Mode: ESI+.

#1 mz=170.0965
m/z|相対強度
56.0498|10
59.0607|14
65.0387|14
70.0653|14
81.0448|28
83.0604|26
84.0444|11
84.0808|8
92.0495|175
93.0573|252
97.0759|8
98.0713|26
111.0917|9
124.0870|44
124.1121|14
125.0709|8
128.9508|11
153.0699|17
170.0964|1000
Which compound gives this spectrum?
Composition C12H12N+; not identified further. tR 231 s.
Fragment ions: 65.0387 = C5H5+ (loss of C7H7N); 70.0653 = C4H8N+ (loss of C8H4); 92.0495 = C6H6N+ (loss of C6H6); 93.0573 = C6H7N+•; 153.0699 = C12H9+ (loss of NH3); 170.0964 = precursor

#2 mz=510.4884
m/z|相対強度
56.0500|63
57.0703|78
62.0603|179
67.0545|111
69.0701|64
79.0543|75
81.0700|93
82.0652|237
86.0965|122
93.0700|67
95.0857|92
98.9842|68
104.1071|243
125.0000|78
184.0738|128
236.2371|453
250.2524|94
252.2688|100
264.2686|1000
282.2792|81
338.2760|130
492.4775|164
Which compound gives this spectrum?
Fragments are those of a ceramide. Mass fits Cer 32:1;O2, C32H63NO3, as [M+H]+. Only the total of carbons and double bonds is known. tR 232 s.
Fragment ions: 56.0500 = C3H6N+; 57.0703 = C4H9+; 62.0603 = C2H8NO+; 67.0545 = C5H7+; 69.0701 = C5H9+; 79.0543 = C6H7+; 81.0700 = C6H9+; 82.0652 = C5H8N+; 93.0700 = C7H9+; 95.0857 = C7H11+; 236.2371 = C16H30N+; 250.2524 = C17H32N+; 252.2688 = C17H34N+; 264.2686 = C18H34N+; 282.2792 = C18H36NO+; 492.4775 = C32H62NO2+ (loss of H2O)

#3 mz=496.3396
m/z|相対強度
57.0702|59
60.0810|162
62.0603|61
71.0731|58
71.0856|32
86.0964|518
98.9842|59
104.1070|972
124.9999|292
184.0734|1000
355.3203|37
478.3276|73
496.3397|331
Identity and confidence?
[M+H]+ of LPC 16:0, C24H50NO7P (rule-based lipid annotation). Branching and the place of the chain on the backbone are not determined. tR 211 s.
Fragment ions: 57.0702 = C4H9+; 60.0810 = C3H10N+; 62.0603 = C2H8NO+; 86.0964 = C5H12N+; 98.9842 = H4O4P+; 104.1070 = C5H14NO+; 124.9999 = C2H6O4P+; 184.0734 = C5H15NO4P+; 496.3397 = precursor

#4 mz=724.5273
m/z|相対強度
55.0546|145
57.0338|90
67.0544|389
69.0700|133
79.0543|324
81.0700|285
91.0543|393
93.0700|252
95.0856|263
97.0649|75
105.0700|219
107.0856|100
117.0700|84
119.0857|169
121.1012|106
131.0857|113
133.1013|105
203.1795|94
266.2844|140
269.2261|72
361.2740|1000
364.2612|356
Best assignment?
Composition C41H75NO7P+; not identified further. tR 234 s.
Fragment ions: 55.0546 = C4H7+; 57.0338 = C3H5O+; 67.0544 = C5H7+; 69.0700 = C5H9+; 79.0543 = C6H7+; 81.0700 = C6H9+; 91.0543 = C7H7+; 93.0700 = C7H9+; 95.0856 = C7H11+; 97.0649 = C6H9O+; 105.0700 = C8H9+; 107.0856 = C8H11+; 117.0700 = C9H9+; 119.0857 = C9H11+; 121.1012 = C9H13+; 131.0857 = C10H11+; 133.1013 = C10H13+; 203.1795 = C15H23+; 266.2844 = C18H36N+; 269.2261 = C20H29+; 361.2740 = C23H37O3+; 364.2612 = C18H39NO4P+

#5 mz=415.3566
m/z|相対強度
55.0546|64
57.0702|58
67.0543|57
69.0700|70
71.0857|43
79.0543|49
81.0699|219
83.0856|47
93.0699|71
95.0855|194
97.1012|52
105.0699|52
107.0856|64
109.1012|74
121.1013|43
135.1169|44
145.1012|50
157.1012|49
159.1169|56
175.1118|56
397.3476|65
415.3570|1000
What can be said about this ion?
Composition C28H47O2+; not identified further. tR 208 s.
Fragment ions: 55.0546 = C4H7+; 57.0702 = C4H9+; 67.0543 = C5H7+; 69.0700 = C5H9+; 71.0857 = C5H11+; 79.0543 = C6H7+; 81.0699 = C6H9+; 83.0856 = C6H11+; 93.0699 = C7H9+; 95.0855 = C7H11+; 97.1012 = C7H13+; 105.0699 = C8H9+; 107.0856 = C8H11+; 109.1012 = C8H13+; 121.1013 = C9H13+; 135.1169 = C10H15+; 145.1012 = C11H13+; 157.1012 = C12H13+; 159.1169 = C12H15+; 175.1118 = C12H15O+; 397.3476 = C28H45O+ (loss of H2O); 415.3570 = precursor

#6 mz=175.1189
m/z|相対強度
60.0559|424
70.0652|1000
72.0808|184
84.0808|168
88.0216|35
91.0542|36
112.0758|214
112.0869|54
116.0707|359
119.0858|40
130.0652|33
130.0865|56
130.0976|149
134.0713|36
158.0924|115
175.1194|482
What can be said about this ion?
Ion C6H15N4O2+, likely [M+H]+ of C6H14N4O2; structure open. tR 215 s.
Chance of each structure for C6H14N4O2 [M+H]+: Arginine, NC(N)=NCCCC(N)C(=O)O, p=0.41; other, p=0.59
Fragment ions: 70.0652 = C4H8N+ (loss of C2H7N3O2); 72.0808 = C4H10N+ (loss of C2H5N3O2); 84.0808 = C5H10N+ (loss of CH5N3O2); 112.0869 = C5H10N3+ (loss of CH5NO2); 116.0707 = C5H10NO2+ (loss of CH5N3); 130.0976 = C5H12N3O+ (loss of CH3NO); 158.0924 = C6H12N3O2+ (loss of NH3); 175.1194 = precursor

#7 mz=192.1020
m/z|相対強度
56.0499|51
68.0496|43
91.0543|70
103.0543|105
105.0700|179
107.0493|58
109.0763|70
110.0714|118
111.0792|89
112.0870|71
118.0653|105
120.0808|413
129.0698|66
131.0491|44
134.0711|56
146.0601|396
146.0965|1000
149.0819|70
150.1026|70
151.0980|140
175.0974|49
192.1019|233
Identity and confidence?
Composition C11H14NO2+; not identified further. tR 224 s.
Fragment ions: 56.0499 = C3H6N+ (loss of C8H8O2); 68.0496 = C4H6N+ (loss of C7H8O2); 91.0543 = C7H7+ (loss of C4H7NO2); 103.0543 = C8H7+ (loss of C3H7NO2); 105.0700 = C8H9+ (loss of C3H5NO2); 107.0493 = C7H7O+ (loss of C4H7NO); 118.0653 = C8H8N+ (loss of C3H6O2); 120.0808 = C8H10N+ (loss of C3H4O2); 129.0698 = C10H9+ (loss of CH5NO2); 131.0491 = C9H7O+ (loss of C2H7NO); 146.0601 = C9H8NO+ (loss of C2H6O); 146.0965 = C10H12N+ (loss of CH2O2); 192.1019 = precursor

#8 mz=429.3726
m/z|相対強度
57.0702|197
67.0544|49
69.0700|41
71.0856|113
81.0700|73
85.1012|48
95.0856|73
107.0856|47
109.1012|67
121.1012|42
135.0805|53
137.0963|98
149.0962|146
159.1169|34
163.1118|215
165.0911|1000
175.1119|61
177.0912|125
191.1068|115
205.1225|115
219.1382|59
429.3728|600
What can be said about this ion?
Composition C29H49O2+; not identified further. tR 228 s.
Fragment ions: 57.0702 = C4H9+; 67.0544 = C5H7+; 69.0700 = C5H9+; 71.0856 = C5H11+; 81.0700 = C6H9+; 85.1012 = C6H13+; 95.0856 = C7H11+; 107.0856 = C8H11+; 109.1012 = C8H13+; 121.1012 = C9H13+; 135.0805 = C9H11O+; 137.0963 = C9H13O+; 149.0962 = C10H13O+; 163.1118 = C11H15O+; 165.0911 = C10H13O2+; 175.1119 = C12H15O+; 177.0912 = C11H13O2+; 191.1068 = C12H15O2+; 205.1225 = C13H17O2+; 219.1382 = C14H19O2+; 429.3728 = precursor

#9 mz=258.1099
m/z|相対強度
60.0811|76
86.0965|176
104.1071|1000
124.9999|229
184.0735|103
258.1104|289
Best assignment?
Composition C8H21NO6P+; not identified further. tR 223 s.
Fragment ions: 60.0811 = C3H10N+ (loss of C5H11O6P); 86.0965 = C5H12N+ (loss of C3H9O6P); 104.1071 = C5H14NO+ (loss of C3H7O5P); 124.9999 = C2H6O4P+ (loss of C6H15NO2); 184.0735 = C5H15NO4P+ (loss of C3H6O2); 258.1104 = precursor

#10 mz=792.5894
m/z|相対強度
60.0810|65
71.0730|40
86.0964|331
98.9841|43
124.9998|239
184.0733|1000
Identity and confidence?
Level 3: PC O-38:6 | C46H82NO7P | [M+H]+. tR 229 s.
Fragment ions: 60.0810 = C3H10N+; 86.0964 = C5H12N+; 98.9841 = H4O4P+; 124.9998 = C2H6O4P+; 184.0733 = C5H15NO4P+

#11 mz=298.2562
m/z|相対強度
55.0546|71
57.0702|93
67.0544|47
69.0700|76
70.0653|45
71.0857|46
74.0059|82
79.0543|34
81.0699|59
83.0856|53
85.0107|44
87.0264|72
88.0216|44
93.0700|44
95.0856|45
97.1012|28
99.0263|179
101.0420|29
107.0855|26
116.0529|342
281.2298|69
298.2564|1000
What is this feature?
Formula only (level 4): C18H35NS, [M+H]+. tR 218 s.
Fragment ions: 55.0546 = C4H7+; 57.0702 = C4H9+; 67.0544 = C5H7+; 69.0700 = C5H9+; 70.0653 = C4H8N+; 71.0857 = C5H11+; 74.0059 = C2H4NS+; 79.0543 = C6H7+; 81.0699 = C6H9+; 83.0856 = C6H11+; 85.0107 = C4H5S+; 87.0264 = C4H7S+; 88.0216 = C3H6NS+; 93.0700 = C7H9+; 95.0856 = C7H11+; 97.1012 = C7H13+; 99.0263 = C5H7S+ (loss of C13H29N); 101.0420 = C5H9S+ (loss of C13H27N); 107.0855 = C8H11+ (loss of C10H25NS); 116.0529 = C5H10NS+ (loss of C13H26); 281.2298 = C18H33S+ (loss of NH3); 298.2564 = precursor

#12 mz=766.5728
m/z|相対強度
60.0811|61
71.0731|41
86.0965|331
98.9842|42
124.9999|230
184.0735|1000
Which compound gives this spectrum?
[M+H]+ of PC O-36:5, C44H80NO7P (rule-based lipid annotation). Only the total of carbons and double bonds is known. tR 230 s.
Fragment ions: 60.0811 = C3H10N+; 86.0965 = C5H12N+; 98.9842 = H4O4P+; 124.9999 = C2H6O4P+; 184.0735 = C5H15NO4P+

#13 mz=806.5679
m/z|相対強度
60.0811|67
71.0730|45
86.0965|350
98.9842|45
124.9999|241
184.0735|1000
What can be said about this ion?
PC 38:6, C46H80NO8P, [M+H]+; phosphatidylcholine by its class-specific fragments. Sum composition; the individual chains are not resolved. tR 224 s.
Fragment ions: 60.0811 = C3H10N+; 86.0965 = C5H12N+; 98.9842 = H4O4P+; 124.9999 = C2H6O4P+; 184.0735 = C5H15NO4P+

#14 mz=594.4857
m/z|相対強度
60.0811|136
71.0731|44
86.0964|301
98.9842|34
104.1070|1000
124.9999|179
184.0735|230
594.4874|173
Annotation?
Composition C32H69NO6P+; not identified further. tR 212 s.
Fragment ions: 60.0811 = C3H10N+; 86.0964 = C5H12N+; 104.1070 = C5H14NO+; 124.9999 = C2H6O4P+; 184.0735 = C5H15NO4P+; 594.4874 = precursor

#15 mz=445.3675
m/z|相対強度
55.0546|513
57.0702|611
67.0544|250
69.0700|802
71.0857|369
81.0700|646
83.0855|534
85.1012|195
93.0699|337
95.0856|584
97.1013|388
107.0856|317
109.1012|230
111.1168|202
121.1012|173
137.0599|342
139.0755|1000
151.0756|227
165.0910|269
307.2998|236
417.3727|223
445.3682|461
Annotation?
Composition C29H49O3+; not identified further. tR 221 s.
Chance of each structure for C29H48O3 [M+H]+: CC(=CC(=O)c1c(C)c(O)c(C)c(C)c1O)CCCC(C)CCCC(C)CCCC(C)C, p=0.06; CC(=CCC1=C(C)C(=O)C2(C)OC2(C)C1=O)CCCC(C)CCCC(C)CCCC(C)C, p=0.03; Cc1c(C)c2c(c(C=O)c1O)CCC(C)(CCCC(C)CCCC(C)CCCC(C)C)O2, p=0.03; Cc1cc2c(c(C)c1O)C(=O)CC(C)(CCCC(C)CCCC(C)CCCCC(C)C)O2 (in silico), p=0.03; other, p=0.85
Fragment ions: 55.0546 = C4H7+; 57.0702 = C4H9+; 67.0544 = C5H7+; 69.0700 = C5H9+; 71.0857 = C5H11+; 81.0700 = C6H9+; 83.0855 = C6H11+; 85.1012 = C6H13+; 93.0699 = C7H9+; 95.0856 = C7H11+; 97.1013 = C7H13+; 107.0856 = C8H11+; 109.1012 = C8H13+; 111.1168 = C8H15+; 121.1012 = C9H13+; 137.0599 = C8H9O2+; 139.0755 = C8H11O2+; 151.0756 = C9H11O2+; 165.0910 = C10H13O2+; 307.2998 = C21H39O+ (loss of C8H10O2); 417.3727 = C28H49O2+ (loss of CO); 445.3682 = precursor

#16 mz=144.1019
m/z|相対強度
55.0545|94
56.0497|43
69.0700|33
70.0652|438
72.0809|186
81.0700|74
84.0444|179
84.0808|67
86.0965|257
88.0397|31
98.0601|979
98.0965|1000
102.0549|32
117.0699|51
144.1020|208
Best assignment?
Composition C7H14NO2+; not identified further. tR 215 s.
Fragment ions: 55.0545 = C4H7+ (loss of C3H7NO2); 56.0497 = C3H6N+ (loss of C4H8O2); 70.0652 = C4H8N+ (loss of C3H6O2); 72.0809 = C4H10N+ (loss of C3H4O2); 81.0700 = C6H9+ (loss of CH5NO2); 84.0444 = C4H6NO+ (loss of C3H8O); 84.0808 = C5H10N+ (loss of C2H4O2); 86.0965 = C5H12N+ (loss of C2H2O2); 98.0601 = C5H8NO+ (loss of C2H6O); 98.0965 = C6H12N+ (loss of CH2O2); 144.1020 = precursor

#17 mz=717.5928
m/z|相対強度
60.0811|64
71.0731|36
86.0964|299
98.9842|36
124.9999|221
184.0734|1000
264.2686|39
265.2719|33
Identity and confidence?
sphingomyelin; SM 35:1;O2; C40H81N2O6P; [M+H]+. tR 223 s.
Fragment ions: 60.0811 = C3H10N+; 86.0964 = C5H12N+; 124.9999 = C2H6O4P+; 184.0734 = C5H15NO4P+

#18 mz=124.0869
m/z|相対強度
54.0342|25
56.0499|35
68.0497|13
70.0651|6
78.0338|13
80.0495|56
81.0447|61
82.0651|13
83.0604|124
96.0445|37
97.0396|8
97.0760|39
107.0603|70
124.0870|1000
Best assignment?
Composition C6H10N3+; not identified further. tR 233 s.
Fragment ions: 54.0342 = C3H4N+ (loss of C3H6N2); 56.0499 = C3H6N+ (loss of C3H4N2); 68.0497 = C4H6N+ (loss of C2H4N2); 70.0651 = C4H8N+ (loss of C2H2N2); 78.0338 = C5H4N+ (loss of CH6N2); 80.0495 = C5H6N+ (loss of CH4N2); 81.0447 = C4H5N2+ (loss of C2H5N); 82.0651 = C5H8N+ (loss of CH2N2); 83.0604 = C4H7N2+ (loss of C2H3N); 97.0760 = C5H9N2+ (loss of HCN); 107.0603 = C6H7N2+ (loss of NH3); 124.0870 = precursor

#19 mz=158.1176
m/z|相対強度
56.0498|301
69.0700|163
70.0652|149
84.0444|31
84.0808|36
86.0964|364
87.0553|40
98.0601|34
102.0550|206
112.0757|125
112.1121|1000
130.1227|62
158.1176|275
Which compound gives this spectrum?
Ion C8H16NO2+, likely [M+H]+ of C8H15NO2; structure open. tR 211 s.
Chance of each structure for C8H15NO2 [M+H]+: 2-(ethenylamino)-4-methylpentanoic acid, C=CNC(CC(C)C)C(=O)O, p=0.13; 2-methyl-4-(2-methylpropyl)-1,3-oxazolidin-5-one, CC(C)CC1NC(C)OC1=O, p=0.04; other, p=0.83
Fragment ions: 56.0498 = C3H6N+ (loss of C5H10O2); 69.0700 = C5H9+ (loss of C3H7NO2); 70.0652 = C4H8N+ (loss of C4H8O2); 86.0964 = C5H12N+ (loss of C3H4O2); 102.0550 = C4H8NO2+ (loss of C4H8); 112.0757 = C6H10NO+ (loss of C2H6O); 112.1121 = C7H14N+ (loss of CH2O2); 130.1227 = C7H16NO+ (loss of CO); 158.1176 = precursor

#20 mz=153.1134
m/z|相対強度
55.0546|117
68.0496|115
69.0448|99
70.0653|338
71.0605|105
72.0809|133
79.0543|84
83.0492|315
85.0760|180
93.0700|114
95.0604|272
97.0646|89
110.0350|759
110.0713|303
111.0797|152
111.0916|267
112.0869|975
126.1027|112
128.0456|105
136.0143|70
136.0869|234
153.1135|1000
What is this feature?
Composition C7H13N4+; not identified further. tR 216 s.
Fragment ions: 55.0546 = C4H7+ (loss of C3H6N4); 68.0496 = C4H6N+ (loss of C3H7N3); 69.0448 = C3H5N2+ (loss of C4H8N2); 70.0653 = C4H8N+ (loss of C3H5N3); 71.0605 = C3H7N2+ (loss of C4H6N2); 72.0809 = C4H10N+ (loss of C3H3N3); 85.0760 = C4H9N2+ (loss of C3H4N2); 95.0604 = C5H7N2+ (loss of C2H6N2); 110.0713 = C5H8N3+ (loss of C2H5N); 111.0916 = C6H11N2+ (loss of CH2N2); 112.0869 = C5H10N3+ (loss of C2H3N); 126.1027 = C6H12N3+ (loss of HCN); 136.0869 = C7H10N3+ (loss of NH3); 153.1135 = precursor

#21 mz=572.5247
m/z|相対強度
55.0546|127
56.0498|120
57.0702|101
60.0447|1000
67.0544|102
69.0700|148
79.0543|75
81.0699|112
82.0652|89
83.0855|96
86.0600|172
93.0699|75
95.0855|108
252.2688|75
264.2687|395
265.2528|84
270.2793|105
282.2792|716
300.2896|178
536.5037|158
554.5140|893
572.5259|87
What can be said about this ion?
Ion C34H70NO5+, likely [M+H]+ of C34H69NO5; structure open. Class: Sphingolipids. tR 213 s.
Fragment ions: 55.0546 = C4H7+; 56.0498 = C3H6N+; 57.0702 = C4H9+; 60.0447 = C2H6NO+; 67.0544 = C5H7+; 69.0700 = C5H9+; 79.0543 = C6H7+; 81.0699 = C6H9+; 82.0652 = C5H8N+; 83.0855 = C6H11+; 86.0600 = C4H8NO+; 93.0699 = C7H9+; 95.0855 = C7H11+; 252.2688 = C17H34N+; 264.2687 = C18H34N+; 265.2528 = C18H33O+; 270.2793 = C17H36NO+; 282.2792 = C18H36NO+; 300.2896 = C18H38NO2+; 536.5037 = C34H66NO3+ (loss of 2 H2O); 554.5140 = C34H68NO4+ (loss of H2O); 572.5259 = precursor

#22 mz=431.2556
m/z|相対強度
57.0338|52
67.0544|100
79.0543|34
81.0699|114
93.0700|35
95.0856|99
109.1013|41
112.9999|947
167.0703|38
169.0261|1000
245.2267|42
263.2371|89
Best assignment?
Composition C22H40O6P+; not identified further. This ion alone may not settle the call. tR 231 s.
Fragment ions: 57.0338 = C3H5O+; 67.0544 = C5H7+; 81.0699 = C6H9+; 95.0856 = C7H11+; 109.1013 = C8H13+; 112.9999 = CH6O4P+; 169.0261 = C4H10O5P+; 245.2267 = C18H29+ (loss of C4H11O6P); 263.2371 = C18H31O+ (loss of C4H9O5P)

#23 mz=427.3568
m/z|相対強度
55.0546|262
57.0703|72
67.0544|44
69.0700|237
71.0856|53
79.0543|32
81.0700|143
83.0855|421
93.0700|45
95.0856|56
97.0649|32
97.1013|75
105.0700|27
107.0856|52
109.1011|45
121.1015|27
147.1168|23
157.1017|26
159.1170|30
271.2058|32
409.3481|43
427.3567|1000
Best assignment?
Ion C29H47O2+, likely [M+H]+ of C29H46O2; structure open. tR 210 s.
Chance of each structure for C29H46O2 [M+H]+: 6-Hydroxystigmasta-4,22-dien-3-one, CCC(C=CC(C)C1CCC2C3CC(O)C4=CC(=O)CCC4(C)C3CCC12C)C(C)C, p=0.10; 7-Oxostigmasterol, CCC(C=CC(C)C1CCC2C3C(=O)C=C4CC(O)CCC4(C)C3CCC12C)C(C)C, p=0.10; CCC(C=CC(C)C1CCC2C3CC(=O)C4CC5OC5CC4(C)C3CCC12C)C(C)C, p=0.07; CCC(C=CC(C)C1CCC2C3CC=C4CC(O)CC(=O)C4(C)C3CCC12C)C(C)C, p=0.04; other, p=0.69
Fragment ions: 55.0546 = C4H7+; 57.0703 = C4H9+; 67.0544 = C5H7+; 69.0700 = C5H9+; 71.0856 = C5H11+; 79.0543 = C6H7+; 81.0700 = C6H9+; 83.0855 = C6H11+; 93.0700 = C7H9+; 95.0856 = C7H11+; 97.0649 = C6H9O+; 97.1013 = C7H13+; 105.0700 = C8H9+; 107.0856 = C8H11+; 109.1011 = C8H13+; 121.1015 = C9H13+; 147.1168 = C11H15+; 157.1017 = C12H13+; 159.1170 = C12H15+; 271.2058 = C19H27O+ (loss of C10H20O); 409.3481 = C29H45O+ (loss of H2O); 427.3567 = precursor

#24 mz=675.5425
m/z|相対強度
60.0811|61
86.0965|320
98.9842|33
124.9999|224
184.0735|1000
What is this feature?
Fragments are those of a sphingomyelin. Mass fits SM 32:1;O2, C37H75N2O6P, as [M+H]+. tR 210 s.
Fragment ions: 60.0811 = C3H10N+; 86.0965 = C5H12N+; 124.9999 = C2H6O4P+; 184.0735 = C5H15NO4P+

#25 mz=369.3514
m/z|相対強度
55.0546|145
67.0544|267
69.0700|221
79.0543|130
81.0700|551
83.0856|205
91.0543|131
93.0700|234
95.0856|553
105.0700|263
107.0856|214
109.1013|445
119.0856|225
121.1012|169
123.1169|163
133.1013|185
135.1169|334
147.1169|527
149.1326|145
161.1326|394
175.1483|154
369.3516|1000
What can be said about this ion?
Composition C27H45+; not identified further. tR 230 s.
Fragment ions: 55.0546 = C4H7+; 67.0544 = C5H7+; 69.0700 = C5H9+; 79.0543 = C6H7+; 81.0700 = C6H9+; 83.0856 = C6H11+; 91.0543 = C7H7+; 93.0700 = C7H9+; 95.0856 = C7H11+; 105.0700 = C8H9+; 107.0856 = C8H11+; 109.1013 = C8H13+; 119.0856 = C9H11+; 121.1012 = C9H13+; 123.1169 = C9H15+; 133.1013 = C10H13+; 135.1169 = C10H15+; 147.1169 = C11H15+; 149.1326 = C11H17+; 161.1326 = C12H17+; 175.1483 = C13H19+ (loss of C14H26); 369.3516 = precursor

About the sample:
Source: Mus musculus
Mass spectrometer: Q Exactive
Preparation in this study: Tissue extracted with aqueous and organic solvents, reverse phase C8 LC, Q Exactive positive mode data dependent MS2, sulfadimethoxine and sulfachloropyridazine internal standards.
Sample: distance from anus: 25 cm; setting: jejunum; treatment: Trypanosoma cruzi infection; health: Chagas disease; material: small intestine tissue; method: C8 reverse phase, positive mode, Q Exactive ddMS2; time: 89 days post infection
Study: Mice GIMap Small-Intestine Positive
